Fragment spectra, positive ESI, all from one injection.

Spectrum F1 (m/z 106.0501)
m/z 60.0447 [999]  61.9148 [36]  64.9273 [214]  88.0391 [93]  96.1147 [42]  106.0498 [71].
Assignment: Composition C3H8NO3+; not identified further. Likely class: Carboxylic acids and derivatives. tR 14.0 min. CE 30.
Fragment ions: 60.0447 C2H6NO+ (loss of CH2O2); 88.0391 C3H6NO2+ (loss of H2O); 106.0498 C3H8NO3+ (precursor)

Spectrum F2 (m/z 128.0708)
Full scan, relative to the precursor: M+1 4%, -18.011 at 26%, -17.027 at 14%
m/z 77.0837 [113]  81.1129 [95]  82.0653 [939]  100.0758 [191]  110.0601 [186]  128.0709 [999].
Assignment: Ion C6H10NO2+, likely [M+H]+ of C6H9NO2; structure open. tR 14.0 min. CE 30.
Fragment ions: 82.0653 C5H8N+ (loss of CH2O2); 100.0758 C5H10NO+ (loss of CO); 110.0601 C6H8NO+ (loss of H2O); 128.0709 C6H10NO2+ (precursor)

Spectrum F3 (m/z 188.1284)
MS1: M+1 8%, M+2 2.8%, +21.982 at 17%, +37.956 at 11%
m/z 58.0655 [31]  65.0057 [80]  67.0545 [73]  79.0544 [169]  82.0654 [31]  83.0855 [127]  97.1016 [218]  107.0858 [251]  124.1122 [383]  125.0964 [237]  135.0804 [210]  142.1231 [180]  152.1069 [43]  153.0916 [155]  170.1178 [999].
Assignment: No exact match. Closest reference: Azelaic acid, O=C(O)CCCCCCCC(=O)O ([M+H]+ 189.1121), shifted by -0.9840 (+HN -O). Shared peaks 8, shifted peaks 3. That gives C9H17NO3 ([M+H]+). Treat the relationship as a lead only. tR 14.0 min. CE 30.
Fragment ions: 67.0545 C5H7+ (loss of C4H11NO3); 79.0544 C6H7+ (loss of C3H11NO3); 82.0654 C5H8N+ (loss of C4H10O3); 83.0855 C6H11+ (loss of C3H7NO3); 97.1016 C7H13+ (loss of C2H5NO3); 107.0858 C8H11+ (loss of CH7NO3); 124.1122 C8H14N+ (loss of CH2O2 + H2O); 125.0964 C8H13O+ (loss of CH5NO2); 135.0804 C9H11O+ (loss of 2 H2O + NH3); 142.1231 C8H16NO+ (loss of CH2O2); 152.1069 C9H14NO+ (loss of 2 H2O); 153.0916 C9H13O2+ (loss of H2O + NH3); 170.1178 C9H16NO2+ (loss of H2O)

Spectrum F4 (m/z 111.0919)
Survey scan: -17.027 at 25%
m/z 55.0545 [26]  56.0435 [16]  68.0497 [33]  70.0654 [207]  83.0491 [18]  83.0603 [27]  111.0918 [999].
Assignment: Composition C6H11N2+; not identified further. tR 14.0 min. CE 30.
Fragment ions: 55.0545 C4H7+ (loss of C2H4N2); 68.0497 C4H6N+ (loss of C2H5N); 70.0654 C4H8N+ (loss of C2H3N); 83.0603 C4H7N2+ (loss of C2H4); 111.0918 C6H11N2+ (precursor)

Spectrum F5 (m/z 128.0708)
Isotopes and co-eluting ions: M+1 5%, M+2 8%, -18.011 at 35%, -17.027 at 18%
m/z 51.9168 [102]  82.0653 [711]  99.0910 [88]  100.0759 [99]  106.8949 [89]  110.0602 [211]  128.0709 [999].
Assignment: Composition C6H10NO2+; not identified further. tR 14.1 min. CE 30.
Fragment ions: 82.0653 C5H8N+ (loss of CH2O2); 100.0759 C5H10NO+ (loss of CO); 110.0602 C6H8NO+ (loss of H2O); 128.0709 C6H10NO2+ (precursor)

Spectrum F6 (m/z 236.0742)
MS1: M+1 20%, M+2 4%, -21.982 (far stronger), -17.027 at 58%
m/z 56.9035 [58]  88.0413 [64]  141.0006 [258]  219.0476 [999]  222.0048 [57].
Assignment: Composition C12H14NO2S+; not identified further. tR 13.9 min. CE 30.
Fragment ions: 141.0006 C6H5O2S+ (loss of C6H9N); 219.0476 C12H11O2S+ (loss of NH3)

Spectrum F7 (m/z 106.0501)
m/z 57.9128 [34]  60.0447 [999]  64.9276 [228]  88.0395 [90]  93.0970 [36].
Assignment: Composition C3H8NO3+; not identified further. tR 14.0 min. CE 30.
Fragment ions: 60.0447 C2H6NO+ (loss of CH2O2); 88.0395 C3H6NO2+ (loss of H2O)

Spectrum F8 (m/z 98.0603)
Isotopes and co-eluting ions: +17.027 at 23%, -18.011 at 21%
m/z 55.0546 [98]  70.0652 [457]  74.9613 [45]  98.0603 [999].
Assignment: Composition C5H8NO+; not identified further. May be an in-source fragment. tR 14.0 min. CE 30.
Fragment ions: 55.0546 C4H7+ (loss of HNCO); 70.0652 C4H8N+ (loss of CO); 98.0603 C5H8NO+ (precursor)

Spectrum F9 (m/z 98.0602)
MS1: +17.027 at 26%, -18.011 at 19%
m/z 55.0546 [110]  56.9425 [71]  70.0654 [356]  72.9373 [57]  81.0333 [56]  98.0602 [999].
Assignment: Composition C5H8NO+; not identified further. May be an in-source fragment. tR 14.0 min. CE 30.
Fragment ions: 55.0546 C4H7+ (loss of HNCO); 70.0654 C4H8N+ (loss of CO); 81.0333 C5H5O+ (loss of NH3); 98.0602 C5H8NO+ (precursor)

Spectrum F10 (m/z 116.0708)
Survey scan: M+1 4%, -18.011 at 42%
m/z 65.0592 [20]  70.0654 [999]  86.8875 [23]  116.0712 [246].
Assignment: Composition C5H10NO2+; not identified further. May be an in-source fragment. tR 14.0 min. CE 30.
Fragment ions: 70.0654 C4H8N+ (loss of CH2O2); 116.0712 C5H10NO2+ (precursor)

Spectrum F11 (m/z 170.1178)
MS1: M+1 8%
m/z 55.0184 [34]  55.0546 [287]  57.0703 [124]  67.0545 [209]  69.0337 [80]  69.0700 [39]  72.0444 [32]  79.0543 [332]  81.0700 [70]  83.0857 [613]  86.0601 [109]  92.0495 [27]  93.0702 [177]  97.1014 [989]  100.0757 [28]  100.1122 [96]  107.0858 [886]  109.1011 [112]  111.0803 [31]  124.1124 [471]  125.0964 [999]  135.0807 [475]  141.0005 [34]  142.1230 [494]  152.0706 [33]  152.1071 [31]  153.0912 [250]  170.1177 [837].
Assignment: Composition C9H16NO2+; not identified further. tR 14.0 min. CE 30.
Fragment ions: 55.0546 C4H7+ (loss of C5H9NO2); 57.0703 C4H9+ (loss of C5H7NO2); 67.0545 C5H7+ (loss of C4H9NO2); 69.0337 C4H5O+ (loss of C5H11NO); 79.0543 C6H7+ (loss of C3H9NO2); 81.0700 C6H9+ (loss of C3H7NO2); 83.0857 C6H11+ (loss of C3H5NO2); 86.0601 C4H8NO+ (loss of C5H8O); 93.0702 C7H9+ (loss of C2H7NO2); 97.1014 C7H13+ (loss of C2H3NO2); 100.1122 C6H14N+ (loss of C3H2O2); 107.0858 C8H11+ (loss of CH5NO2); 109.1011 C8H13+ (loss of CH3NO2); 124.1124 C8H14N+ (loss of CH2O2); 125.0964 C8H13O+ (loss of CH3NO); 135.0807 C9H11O+ (loss of H2O + NH3); 142.1230 C8H16NO+ (loss of CO); 153.0912 C9H13O2+ (loss of NH3); 170.1177 C9H16NO2+ (precursor)

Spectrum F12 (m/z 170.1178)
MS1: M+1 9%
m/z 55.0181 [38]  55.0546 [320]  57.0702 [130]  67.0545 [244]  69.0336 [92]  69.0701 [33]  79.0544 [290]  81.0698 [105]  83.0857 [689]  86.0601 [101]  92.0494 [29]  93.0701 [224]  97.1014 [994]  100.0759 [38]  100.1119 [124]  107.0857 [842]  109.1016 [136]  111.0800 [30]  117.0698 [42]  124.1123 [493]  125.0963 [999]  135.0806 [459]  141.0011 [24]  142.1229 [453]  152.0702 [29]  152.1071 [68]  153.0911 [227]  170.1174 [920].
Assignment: Composition C9H16NO2+; not identified further. tR 13.9 min. CE 30.
Fragment ions: 55.0546 C4H7+ (loss of C5H9NO2); 57.0702 C4H9+ (loss of C5H7NO2); 67.0545 C5H7+ (loss of C4H9NO2); 69.0336 C4H5O+ (loss of C5H11NO); 79.0544 C6H7+ (loss of C3H9NO2); 81.0698 C6H9+ (loss of C3H7NO2); 83.0857 C6H11+ (loss of C3H5NO2); 86.0601 C4H8NO+ (loss of C5H8O); 93.0701 C7H9+ (loss of C2H7NO2); 97.1014 C7H13+ (loss of C2H3NO2); 100.1119 C6H14N+ (loss of C3H2O2); 107.0857 C8H11+ (loss of CH5NO2); 109.1016 C8H13+ (loss of CH3NO2); 117.0698 C9H9+ (loss of 2 H2O + NH3); 124.1123 C8H14N+ (loss of CH2O2); 125.0963 C8H13O+ (loss of CH3NO); 135.0806 C9H11O+ (loss of H2O + NH3); 142.1229 C8H16NO+ (loss of CO); 152.1071 C9H14NO+ (loss of H2O); 153.0911 C9H13O2+ (loss of NH3); 170.1174 C9H16NO2+ (precursor)

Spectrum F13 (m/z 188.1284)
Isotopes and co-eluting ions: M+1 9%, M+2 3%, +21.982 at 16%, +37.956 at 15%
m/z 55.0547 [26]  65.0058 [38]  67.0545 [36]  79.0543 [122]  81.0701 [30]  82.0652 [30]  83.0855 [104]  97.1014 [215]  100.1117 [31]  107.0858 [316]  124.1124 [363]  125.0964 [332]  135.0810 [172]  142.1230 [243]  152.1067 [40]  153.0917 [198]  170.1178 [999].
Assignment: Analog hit: Azelaic acid | O=C(O)CCCCCCCC(=O)O | [M+H]+ | delta -0.9840 | +HN -O. (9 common, 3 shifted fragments) That gives C9H17NO3 ([M+H]+). The link is tentative. tR 14.1 min. CE 30.
Fragment ions: 55.0547 C4H7+ (loss of C5H11NO3); 67.0545 C5H7+ (loss of C4H11NO3); 79.0543 C6H7+ (loss of C3H11NO3); 81.0701 C6H9+ (loss of C3H9NO3); 82.0652 C5H8N+ (loss of C4H10O3); 83.0855 C6H11+ (loss of C3H7NO3); 97.1014 C7H13+ (loss of C2H5NO3); 107.0858 C8H11+ (loss of CH7NO3); 124.1124 C8H14N+ (loss of CH2O2 + H2O); 125.0964 C8H13O+ (loss of CH5NO2); 135.0810 C9H11O+ (loss of 2 H2O + NH3); 142.1230 C8H16NO+ (loss of CH2O2); 152.1067 C9H14NO+ (loss of 2 H2O); 153.0917 C9H13O2+ (loss of H2O + NH3); 170.1178 C9H16NO2+ (loss of H2O)

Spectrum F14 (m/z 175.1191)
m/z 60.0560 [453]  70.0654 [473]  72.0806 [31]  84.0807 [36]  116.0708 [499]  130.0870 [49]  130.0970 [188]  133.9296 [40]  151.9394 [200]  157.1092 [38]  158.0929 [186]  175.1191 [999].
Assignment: Neutral formula C6H14N4O2 ([M+H]+); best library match Arginine, SMILES C(=O)(O)C(N)CCCN=C(N)N. tR 14.0 min. CE 30.
Fragment ions: 70.0654 C4H8N+ (loss of C2H7N3O2); 72.0806 C4H10N+ (loss of C2H5N3O2); 116.0708 C5H10NO2+ from *CCCC(N)C(=O)O; 130.0970 C5H12N3O+ (loss of CH3NO); 157.1092 C6H13N4O+ (loss of H2O); 158.0929 C6H12N3O2+ (loss of NH3); 175.1191 C6H15N4O2+ (precursor)

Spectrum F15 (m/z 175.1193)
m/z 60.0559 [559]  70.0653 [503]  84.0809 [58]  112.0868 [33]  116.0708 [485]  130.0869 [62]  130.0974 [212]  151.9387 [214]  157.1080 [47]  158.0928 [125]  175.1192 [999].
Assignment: Arginine, C6H14N4O2, [M+H]+, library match (level 2). SMILES N(CCCC(N)C(=O)O)=C(N)N. tR 14.0 min. CE 30.
Fragment ions: 70.0653 C4H8N+ (loss of C2H7N3O2); 112.0868 C5H10N3+ (loss of CH5NO2); 116.0708 C5H10NO2+ from *CCCC(N)C(=O)O; 130.0974 C5H12N3O+ (loss of CH3NO); 157.1080 C6H13N4O+ (loss of H2O); 158.0928 C6H12N3O2+ (loss of NH3); 175.1192 C6H15N4O2+ (precursor)

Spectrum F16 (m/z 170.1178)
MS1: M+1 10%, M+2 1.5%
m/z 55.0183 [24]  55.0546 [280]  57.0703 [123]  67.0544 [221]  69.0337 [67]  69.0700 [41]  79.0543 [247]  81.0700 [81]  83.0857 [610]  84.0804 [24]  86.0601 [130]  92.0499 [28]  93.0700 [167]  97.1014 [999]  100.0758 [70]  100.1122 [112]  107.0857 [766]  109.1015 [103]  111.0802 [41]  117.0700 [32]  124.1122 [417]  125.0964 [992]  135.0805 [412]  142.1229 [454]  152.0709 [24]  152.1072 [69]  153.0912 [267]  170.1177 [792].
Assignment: Composition C9H16NO2+; not identified further. tR 14.0 min. CE 30.
Fragment ions: 55.0546 C4H7+ (loss of C5H9NO2); 57.0703 C4H9+ (loss of C5H7NO2); 67.0544 C5H7+ (loss of C4H9NO2); 69.0337 C4H5O+ (loss of C5H11NO); 69.0700 C5H9+ (loss of C4H7NO2); 79.0543 C6H7+ (loss of C3H9NO2); 81.0700 C6H9+ (loss of C3H7NO2); 83.0857 C6H11+ (loss of C3H5NO2); 86.0601 C4H8NO+ (loss of C5H8O); 93.0700 C7H9+ (loss of C2H7NO2); 97.1014 C7H13+ (loss of C2H3NO2); 100.0758 C5H10NO+ (loss of C4H6O); 100.1122 C6H14N+ (loss of C3H2O2); 107.0857 C8H11+ (loss of CH5NO2); 109.1015 C8H13+ (loss of CH3NO2); 111.0802 C7H11O+ (loss of C2H5NO); 124.1122 C8H14N+ (loss of CH2O2); 125.0964 C8H13O+ (loss of CH3NO); 135.0805 C9H11O+ (loss of H2O + NH3); 142.1229 C8H16NO+ (loss of CO); 152.1072 C9H14NO+ (loss of H2O); 153.0912 C9H13O2+ (loss of NH3); 170.1177 C9H16NO2+ (precursor)

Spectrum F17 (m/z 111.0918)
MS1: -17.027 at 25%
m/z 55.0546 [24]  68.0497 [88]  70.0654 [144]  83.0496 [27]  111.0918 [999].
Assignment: Composition C6H11N2+; not identified further. tR 13.9 min. CE 30.
Fragment ions: 55.0546 C4H7+ (loss of C2H4N2); 68.0497 C4H6N+ (loss of C2H5N); 70.0654 C4H8N+ (loss of C2H3N); 111.0918 C6H11N2+ (precursor)

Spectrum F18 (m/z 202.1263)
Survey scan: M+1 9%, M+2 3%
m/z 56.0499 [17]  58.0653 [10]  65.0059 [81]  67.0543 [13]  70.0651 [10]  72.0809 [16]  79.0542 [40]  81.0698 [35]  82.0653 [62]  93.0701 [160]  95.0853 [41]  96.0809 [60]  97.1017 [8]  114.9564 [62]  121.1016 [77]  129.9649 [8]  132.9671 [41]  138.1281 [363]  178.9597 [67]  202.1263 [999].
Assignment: C10H19NOS, [M+H]+: 9-methanesulfinylnonanenitrile or an isomer (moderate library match). CS(=O)CCCCCCCCC#N. tR 14.0 min. CE 30.
Fragment ions: 79.0542 C6H7+ (loss of C4H13NOS); 81.0698 C6H9+ (loss of C4H11NOS); 82.0653 C5H8N+ (loss of C5H12OS); 93.0701 C7H9+ (loss of C3H11NOS); 95.0853 C7H11+ (loss of C3H9NOS); 96.0809 C6H10N+ (loss of C4H10OS); 121.1016 C9H13+ (loss of CH7NOS); 138.1281 C9H16N+ (loss of CH4OS); 202.1263 C10H20NOS+ (precursor)

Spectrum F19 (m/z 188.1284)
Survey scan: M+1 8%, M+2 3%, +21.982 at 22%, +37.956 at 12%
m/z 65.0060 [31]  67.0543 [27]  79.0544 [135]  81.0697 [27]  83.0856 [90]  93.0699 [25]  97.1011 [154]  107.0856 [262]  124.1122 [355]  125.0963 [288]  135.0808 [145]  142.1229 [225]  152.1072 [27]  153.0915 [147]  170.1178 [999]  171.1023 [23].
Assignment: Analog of Azelaic acid (O=C(O)CCCCCCCC(=O)O); mass difference -0.9840, +HN -O. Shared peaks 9, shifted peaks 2. That gives C9H17NO3 ([M+H]+). The scaffold is a hypothesis. tR 14.0 min. CE 30.
Fragment ions: 67.0543 C5H7+ (loss of C4H11NO3); 79.0544 C6H7+ (loss of C3H11NO3); 81.0697 C6H9+ (loss of C3H9NO3); 83.0856 C6H11+ (loss of C3H7NO3); 93.0699 C7H9+ (loss of C2H9NO3); 97.1011 C7H13+ (loss of C2H5NO3); 107.0856 C8H11+ (loss of CH7NO3); 124.1122 C8H14N+ (loss of CH2O2 + H2O); 125.0963 C8H13O+ (loss of CH5NO2); 135.0808 C9H11O+ (loss of 2 H2O + NH3); 142.1229 C8H16NO+ (loss of CH2O2); 152.1072 C9H14NO+ (loss of 2 H2O); 153.0915 C9H13O2+ (loss of H2O + NH3); 170.1178 C9H16NO2+ (loss of H2O); 171.1023 C9H15O3+ (loss of NH3)

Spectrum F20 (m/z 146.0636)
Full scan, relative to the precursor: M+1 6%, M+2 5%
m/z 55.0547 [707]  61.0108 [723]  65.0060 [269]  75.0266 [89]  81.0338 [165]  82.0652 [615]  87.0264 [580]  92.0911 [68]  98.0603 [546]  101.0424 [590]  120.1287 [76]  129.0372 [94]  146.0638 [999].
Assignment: Composition C6H12NOS+; not identified further. tR 14.0 min. CE 30.
Fragment ions: 55.0547 C4H7+ (loss of C2H5NOS); 61.0108 C2H5S+ (loss of C4H7NO); 65.0060 CH5OS+ (loss of C5H7N); 75.0266 C3H7S+ (loss of C3H5NO); 81.0338 C5H5O+ (loss of CH7NS); 82.0652 C5H8N+ (loss of CH4OS); 87.0264 C4H7S+ (loss of C2H5NO); 98.0603 C5H8NO+ (loss of CH4S); 101.0424 C5H9S+ (loss of CH3NO); 129.0372 C6H9OS+ (loss of NH3); 146.0638 C6H12NOS+ (precursor)

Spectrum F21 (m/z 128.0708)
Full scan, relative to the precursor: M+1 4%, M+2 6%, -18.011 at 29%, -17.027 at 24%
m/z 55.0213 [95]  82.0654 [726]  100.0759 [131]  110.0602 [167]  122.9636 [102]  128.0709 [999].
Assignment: Ion C6H10NO2+, likely [M+H]+ of C6H9NO2; structure open. tR 13.9 min. CE 30.
Fragment ions: 82.0654 C5H8N+ (loss of CH2O2); 100.0759 C5H10NO+ (loss of CO); 110.0602 C6H8NO+ (loss of H2O); 128.0709 C6H10NO2+ (precursor)

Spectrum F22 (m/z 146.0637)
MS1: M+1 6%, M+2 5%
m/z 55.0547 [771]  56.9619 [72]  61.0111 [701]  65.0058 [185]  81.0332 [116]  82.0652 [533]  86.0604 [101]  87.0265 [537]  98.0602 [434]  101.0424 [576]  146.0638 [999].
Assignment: Composition C6H12NOS+; not identified further. tR 14.0 min. CE 30.
Fragment ions: 55.0547 C4H7+ (loss of C2H5NOS); 61.0111 C2H5S+ (loss of C4H7NO); 65.0058 CH5OS+ (loss of C5H7N); 81.0332 C5H5O+ (loss of CH7NS); 82.0652 C5H8N+ (loss of CH4OS); 86.0604 C4H8NO+ (loss of C2H4S); 87.0265 C4H7S+ (loss of C2H5NO); 98.0602 C5H8NO+ (loss of CH4S); 101.0424 C5H9S+ (loss of CH3NO); 146.0638 C6H12NOS+ (precursor)

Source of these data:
Sample origin: Arabidopsis thaliana
MS platform: Thermo Q Exactive HF hybrid Orbitrap
Sample: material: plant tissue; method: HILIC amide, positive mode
Dataset: Arabidopsis Nit1 knockout metabolomics
Accession: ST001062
